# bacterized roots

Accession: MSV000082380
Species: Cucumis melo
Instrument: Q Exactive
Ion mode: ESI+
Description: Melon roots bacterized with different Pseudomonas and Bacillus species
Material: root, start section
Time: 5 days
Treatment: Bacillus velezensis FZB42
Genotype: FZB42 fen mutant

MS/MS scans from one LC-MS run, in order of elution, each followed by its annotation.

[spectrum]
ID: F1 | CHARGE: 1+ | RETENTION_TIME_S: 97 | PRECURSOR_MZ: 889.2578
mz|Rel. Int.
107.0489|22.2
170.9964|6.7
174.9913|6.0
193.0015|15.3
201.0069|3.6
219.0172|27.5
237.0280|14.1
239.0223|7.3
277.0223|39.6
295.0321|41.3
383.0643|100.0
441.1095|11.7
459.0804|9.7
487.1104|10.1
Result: No annotation.

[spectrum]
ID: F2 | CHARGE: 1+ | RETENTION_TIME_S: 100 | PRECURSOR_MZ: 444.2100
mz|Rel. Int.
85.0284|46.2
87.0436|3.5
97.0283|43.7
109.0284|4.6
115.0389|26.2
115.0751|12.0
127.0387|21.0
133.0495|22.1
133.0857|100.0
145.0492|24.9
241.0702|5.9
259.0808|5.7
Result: C17H34NO12+; most likely C17H30O12 as [M+NH4]+. No structure assigned. Class: Fatty Acyls.
Peak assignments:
  241.0702: C11H13O6+
  145.0492: C6H9O4+
  133.0857: C6H13O3+
  133.0495: C5H9O4+
  127.0387: C6H7O3+
  115.0751: C6H11O2+
  115.0389: C5H7O3+
  109.0284: C6H5O2+
  97.0283: C5H5O2+
  85.0284: C4H5O2+

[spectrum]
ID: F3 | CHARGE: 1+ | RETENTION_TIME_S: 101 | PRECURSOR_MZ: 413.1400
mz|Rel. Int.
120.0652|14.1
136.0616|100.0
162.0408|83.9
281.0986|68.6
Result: C15H20N6O8, seen as [M+H]+. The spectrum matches N6-Threonylcarbamoyladenosine, CC(O)C(NC(=O)Nc1ncnc2c1ncn2C1OC(CO)C(O)C1O)C(=O)O (MSI level 2). Class: Nucleosides, nucleotides, and analogues > Purine nucleosides.
Peak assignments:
  281.0986: C10H13N6O4+ (C5H8O4 lost)
  162.0408: C6H4N5O+
  136.0616: C5H6N5+ protonated adenine
  120.0652: C4H10NO3+

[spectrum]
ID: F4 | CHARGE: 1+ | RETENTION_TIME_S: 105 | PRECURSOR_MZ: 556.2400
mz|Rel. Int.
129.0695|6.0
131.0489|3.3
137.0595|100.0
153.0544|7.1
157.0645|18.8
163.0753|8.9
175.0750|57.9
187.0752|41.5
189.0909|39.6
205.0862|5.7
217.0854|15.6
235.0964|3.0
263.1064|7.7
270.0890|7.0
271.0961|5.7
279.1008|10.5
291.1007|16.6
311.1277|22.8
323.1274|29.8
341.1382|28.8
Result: C26H34O12, [M+NH4]+, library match (level 2). SMILES COc1cc(C(O)C2COC(c3ccc(OC4OC(CO)C(O)C(O)C4O)c(OC)c3)C2CO)ccc1O A positional isomer or stereoisomer could give the same spectrum. (Lignan glycosides).
Peak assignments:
  291.1007: C19H15O3+
  279.1008: C18H15O3+
  271.0961: C16H15O4+
  217.0854: C13H13O3+
  205.0862: C12H13O3+
  189.0909: C12H13O2+
  187.0752: C12H11O2+
  175.0750: C11H11O2+
  163.0753: C10H11O2+
  157.0645: C11H9O+
  153.0544: C8H9O3+
  137.0595: C8H9O2+

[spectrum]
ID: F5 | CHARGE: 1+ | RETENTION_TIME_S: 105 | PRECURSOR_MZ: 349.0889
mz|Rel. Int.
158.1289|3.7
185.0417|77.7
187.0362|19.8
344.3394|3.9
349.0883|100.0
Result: C15H18NaO8+; most likely C15H18O8 as [M+Na]+. No structure assigned.
Peak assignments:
  349.0883: C15H18NaO8+ (precursor)
  187.0362: C9H8NaO3+ (C6H10O5 lost)
  185.0417: C6H10NaO5+ (C9H8O3 lost)
Possible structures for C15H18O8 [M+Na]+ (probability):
  Coumaroyl Hexoside, O=C(C=Cc1ccc(O)cc1)OC1OC(CO)C(O)C(O)C1O 0.12
  O=C(C=Cc1ccccc1O)OC1OC(CO)C(O)C(O)C1O 0.05
  O=C(O)C=Cc1ccc(OC2OC(CO)C(O)C(O)C2O)cc1 0.03
  something else 0.80

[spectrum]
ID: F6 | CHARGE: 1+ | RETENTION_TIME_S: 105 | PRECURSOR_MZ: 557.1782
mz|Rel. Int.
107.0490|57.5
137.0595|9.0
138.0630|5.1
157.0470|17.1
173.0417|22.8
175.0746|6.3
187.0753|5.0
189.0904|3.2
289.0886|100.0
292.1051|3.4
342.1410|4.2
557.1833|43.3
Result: Unassigned.

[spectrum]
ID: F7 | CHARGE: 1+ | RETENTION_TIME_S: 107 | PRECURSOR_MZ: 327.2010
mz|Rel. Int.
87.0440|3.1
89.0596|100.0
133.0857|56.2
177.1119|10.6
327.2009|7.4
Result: The ion is C14H31O8+. Class: Organooxygen compounds.
Peak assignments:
  327.2009: C14H31O8+ (precursor)
  177.1119: C8H17O4+ (C6H14O4 lost)
  133.0857: C6H13O3+ (C8H18O5 lost)
  89.0596: C4H9O2+

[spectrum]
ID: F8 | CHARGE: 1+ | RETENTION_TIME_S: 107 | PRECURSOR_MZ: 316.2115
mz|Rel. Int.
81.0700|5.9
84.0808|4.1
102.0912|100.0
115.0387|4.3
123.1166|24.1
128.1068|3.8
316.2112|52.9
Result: C16H30NO5+; most likely C16H29NO5 as [M+H]+. No structure assigned. Class: Fatty Acyls.
Peak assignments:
  316.2112: C16H30NO5+ (precursor)
  123.1166: C9H15+ (C7H15NO5 lost)
  115.0387: C5H7O3+
  102.0912: C5H12NO+
  84.0808: C5H10N+
  81.0700: C6H9+
Possible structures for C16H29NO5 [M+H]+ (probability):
  COC(=O)CCC(=O)OCCN1C(C)(C)CC(O)CC1(C)C 0.11
  CC1(C)CC(OC(=O)CCCC(=O)O)CC(C)(C)N1CCO (in silico) 0.03
  COC(=O)CCC(=O)OC1CC(C)(C)N(CCO)C(C)(C)C1 (in silico) 0.03
  something else 0.83

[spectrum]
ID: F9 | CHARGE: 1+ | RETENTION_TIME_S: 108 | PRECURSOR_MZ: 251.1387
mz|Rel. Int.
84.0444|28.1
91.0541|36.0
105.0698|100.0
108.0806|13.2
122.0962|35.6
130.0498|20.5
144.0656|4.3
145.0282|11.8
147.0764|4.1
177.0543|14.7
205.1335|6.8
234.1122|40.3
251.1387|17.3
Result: C13H19N2O3+; most likely C13H18N2O3 as [M+H]+. No structure assigned. Class: Carboxylic acids and derivatives.
Peak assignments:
  251.1387: C13H19N2O3+ (precursor)
  234.1122: C13H16NO3+ (NH3 lost)
  205.1335: C12H17N2O+ (CH2O2 lost)
  177.0543: C10H9O3+ (C3H10N2 lost)
  147.0764: C5H11N2O3+ (C8H8 lost)
  144.0656: C6H10NO3+ (C7H9N lost)
  130.0498: C5H8NO3+ (C8H11N lost)
  122.0962: C8H12N+ (C5H7NO3 lost)
  108.0806: C7H10N+ (C6H9NO3 lost)
  105.0698: C8H9+ (C5H10N2O3 lost)
  91.0541: C7H7+ (C6H12N2O3 lost)
  84.0444: C4H6NO+ (C9H13NO2 lost)
Possible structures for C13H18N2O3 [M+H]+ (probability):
  2-amino-5-oxo-5-(2-phenylethylamino)pentanoic acid, NC(CCC(=O)NCCc1ccccc1)C(=O)O (in silico) 0.23
  something else 0.77

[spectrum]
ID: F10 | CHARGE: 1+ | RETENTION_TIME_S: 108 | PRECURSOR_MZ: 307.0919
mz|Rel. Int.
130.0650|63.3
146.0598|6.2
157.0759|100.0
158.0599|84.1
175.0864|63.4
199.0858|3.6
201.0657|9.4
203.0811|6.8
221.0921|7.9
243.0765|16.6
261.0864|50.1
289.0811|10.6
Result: C14H15N2O6+; most likely C14H14N2O6 as [M+H]+. No structure assigned.
Peak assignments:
  289.0811: C14H13N2O5+ (H2O lost)
  261.0864: C13H13N2O4+ (CH2O2 lost)
  243.0765: C13H11N2O3+ (CH2O2 + H2O lost)
  221.0921: C11H13N2O3+ (C3H2O3 lost)
  203.0811: C11H11N2O2+ (C3H4O4 lost)
  201.0657: C11H9N2O2+ (C3H6O4 lost)
  175.0864: C10H11N2O+ (C4H4O5 lost)
  158.0599: C10H8NO+ (C4H7NO5 lost)
  157.0759: C10H9N2+ (C4H6O6 lost)
  146.0598: C9H8NO+ (C5H7NO5 lost)
  130.0650: C9H8N+ (C5H7NO6 lost)

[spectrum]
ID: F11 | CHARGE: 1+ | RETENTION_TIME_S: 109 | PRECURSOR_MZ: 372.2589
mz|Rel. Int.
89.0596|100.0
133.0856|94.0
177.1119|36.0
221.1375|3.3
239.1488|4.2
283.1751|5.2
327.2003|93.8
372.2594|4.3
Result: C16H38NO8+; most likely C16H34O8 as [M+NH4]+. No structure assigned. Class: Organooxygen compounds.
Peak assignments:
  372.2594: C16H38NO8+ (precursor)
  327.2003: C14H31O8+ (C2H7N lost)
  283.1751: C12H27O7+ (C4H11NO lost)
  239.1488: C10H23O6+ (C6H15NO2 lost)
  177.1119: C8H17O4+ (C8H21NO4 lost)
  133.0856: C6H13O3+
  89.0596: C4H9O2+
Possible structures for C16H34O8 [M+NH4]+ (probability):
  CCOCCOCCOCCOCCOCCOCCOCCO 0.20
  something else 0.80

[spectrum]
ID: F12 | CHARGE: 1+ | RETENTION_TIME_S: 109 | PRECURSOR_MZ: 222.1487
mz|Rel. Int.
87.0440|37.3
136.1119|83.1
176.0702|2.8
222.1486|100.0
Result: The ion is C13H20NO2+.
Peak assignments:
  222.1486: C13H20NO2+ (precursor)
  136.1119: C9H14N+ (C4H6O2 lost)
  87.0440: C4H7O2+ (C9H13N lost)

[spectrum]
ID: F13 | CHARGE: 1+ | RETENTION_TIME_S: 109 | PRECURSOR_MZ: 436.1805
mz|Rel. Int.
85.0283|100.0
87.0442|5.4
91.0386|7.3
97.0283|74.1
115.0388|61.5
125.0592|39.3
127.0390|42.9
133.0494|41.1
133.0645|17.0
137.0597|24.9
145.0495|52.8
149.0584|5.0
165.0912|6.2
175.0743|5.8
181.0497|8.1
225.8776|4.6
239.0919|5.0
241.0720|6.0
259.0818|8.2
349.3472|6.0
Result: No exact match. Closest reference: Palatinose, OCC1OC(OCC2OC(O)(CO)C(O)C2O)C(O)C(O)C1O ([M+NH4]+ 360.1500), shifted by +76.0313 (+C6H4). Formula C18H26O11, [M+NH4]+. The formula is firmer than the structure.
Peak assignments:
  239.0919: C12H15O5+ (C6H15NO6 lost)
  175.0743: C11H11O2+
  145.0495: C6H9O4+
  137.0597: C8H9O2+
  133.0645: C9H9O+
  127.0390: C6H7O3+
  115.0388: C5H7O3+
  97.0283: C5H5O2+
  91.0386: C3H7O3+
  87.0442: C4H7O2+
  85.0283: C4H5O2+

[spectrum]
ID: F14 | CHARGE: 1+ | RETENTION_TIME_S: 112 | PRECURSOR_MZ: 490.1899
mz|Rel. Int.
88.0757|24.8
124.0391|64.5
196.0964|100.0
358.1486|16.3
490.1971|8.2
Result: The ion is C21H32NO12+. Class: Pyridines and derivatives.
Peak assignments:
  358.1486: C16H24NO8+ (C5H8O4 lost)
  196.0964: C10H14NO3+
  124.0391: C6H6NO2+
  88.0757: C4H10NO+

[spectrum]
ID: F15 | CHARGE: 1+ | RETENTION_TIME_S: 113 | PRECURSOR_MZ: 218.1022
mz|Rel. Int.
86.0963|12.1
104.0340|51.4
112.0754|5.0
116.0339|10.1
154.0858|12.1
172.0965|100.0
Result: C9H16NO5+; most likely C9H15NO5 as [M+H]+. No structure assigned. Class: Carboxylic acids and derivatives.
Peak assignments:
  172.0965: C8H14NO3+ (CH2O2 lost)
  154.0858: C8H12NO2+ (CH2O2 + H2O lost)
  116.0339: C4H6NO3+ (C5H10O2 lost)
  112.0754: C6H10NO+ (C3H6O4 lost)
  104.0340: C3H6NO3+ (C6H10O2 lost)
  86.0963: C5H12N+ (C4H4O5 lost)
Possible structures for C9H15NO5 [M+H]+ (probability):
  2-[(2-carboxyacetyl)amino]-3-methylpentanoic acid, CCC(C)C(NC(=O)CC(=O)O)C(=O)O (in silico) 0.12
  2-[(2-carboxyacetyl)amino]-4-methylpentanoic acid, CC(C)CC(NC(=O)CC(=O)O)C(=O)O (in silico) 0.03
  something else 0.85

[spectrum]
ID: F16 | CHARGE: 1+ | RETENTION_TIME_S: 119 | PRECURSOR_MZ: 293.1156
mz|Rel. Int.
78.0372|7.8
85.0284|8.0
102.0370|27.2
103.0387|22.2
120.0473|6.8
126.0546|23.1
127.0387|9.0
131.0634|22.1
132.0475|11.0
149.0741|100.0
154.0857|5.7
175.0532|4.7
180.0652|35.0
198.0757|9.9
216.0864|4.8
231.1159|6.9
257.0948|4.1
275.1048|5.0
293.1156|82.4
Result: The ion is C11H21N2O5S+.
Peak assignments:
  293.1156: C11H21N2O5S+ (precursor)
  275.1048: C11H19N2O4S+ (H2O lost)
  257.0948: C11H17N2O3S+ (2 H2O lost)
  231.1159: C10H19N2O2S+ (CH2O3 lost)
  216.0864: C9H14NO5+ (C2H7NS lost)
  198.0757: C9H12NO4+ (C2H9NOS lost)
  180.0652: C9H10NO3+ (C2H11NO2S lost)
  175.0532: C6H11N2O2S+ (C5H10O3 lost)
  154.0857: C8H12NO2+ (C3H9NO3S lost)
  149.0741: C5H13N2OS+ (C6H8O4 lost)
  132.0475: C5H10NOS+ (C6H11NO4 lost)
  131.0634: C5H11N2S+ (C6H10O5 lost)
  127.0387: C6H7O3+ (C5H14N2O2S lost)
  126.0546: C6H8NO2+ (C5H13NO3S lost)
  120.0473: C4H10NOS+ (C7H11NO4 lost)
  103.0387: C4H7O3+ (C7H14N2O2S lost)
  102.0370: C4H8NS+ (C7H13NO5 lost)
  85.0284: C4H5O2+
  78.0372: C2H8NS+

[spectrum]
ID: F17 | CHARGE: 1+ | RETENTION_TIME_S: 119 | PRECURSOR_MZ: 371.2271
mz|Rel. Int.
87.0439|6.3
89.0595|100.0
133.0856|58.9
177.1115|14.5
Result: [M+H]+ of C16H34O9: Octaethylene glycol, OCCOCCOCCOCCOCCOCCOCCOCCO. Class: Organooxygen compounds.
Peak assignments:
  177.1115: C8H17O4+ (C8H18O5 lost)
  133.0856: C6H13O3+
  89.0595: C4H9O2+
  87.0439: C4H7O2+
Possible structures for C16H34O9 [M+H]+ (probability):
  Octaethylene glycol, OCCOCCOCCOCCOCCOCCOCCOCCO 0.92
  something else 0.08

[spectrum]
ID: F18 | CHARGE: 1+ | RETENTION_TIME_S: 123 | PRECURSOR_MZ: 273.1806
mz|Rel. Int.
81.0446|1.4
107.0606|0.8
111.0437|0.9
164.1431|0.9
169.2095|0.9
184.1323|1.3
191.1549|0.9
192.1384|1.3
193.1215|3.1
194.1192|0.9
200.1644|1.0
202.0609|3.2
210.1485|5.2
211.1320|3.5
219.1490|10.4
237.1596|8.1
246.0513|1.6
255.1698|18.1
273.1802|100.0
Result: C13H25N2O4+; most likely C13H24N2O4 as [M+H]+. No structure assigned.
Peak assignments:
  273.1802: C13H25N2O4+ (precursor)
  255.1698: C13H23N2O3+ (H2O lost)
  237.1596: C13H21N2O2+ (2 H2O lost)
  219.1490: C13H19N2O+ (3 H2O lost)
  211.1320: C12H19O3+ (CH6N2O lost)
  210.1485: C12H20NO2+ (CH5NO2 lost)
  200.1644: C11H22NO2+ (C2H3NO2 lost)
  193.1215: C12H17O2+ (CH8N2O2 lost)
  192.1384: C12H18NO+ (CH7NO3 lost)
  191.1549: C12H19N2+ (CH6O4 lost)
  184.1323: C10H18NO2+ (C3H7NO2 lost)
  164.1431: C11H18N+ (C2H7NO4 lost)
  111.0437: C6H7O2+ (C7H18N2O2 lost)
  107.0606: C6H7N2+ (C7H18O4 lost)
  81.0446: C4H5N2+ (C9H20O4 lost)
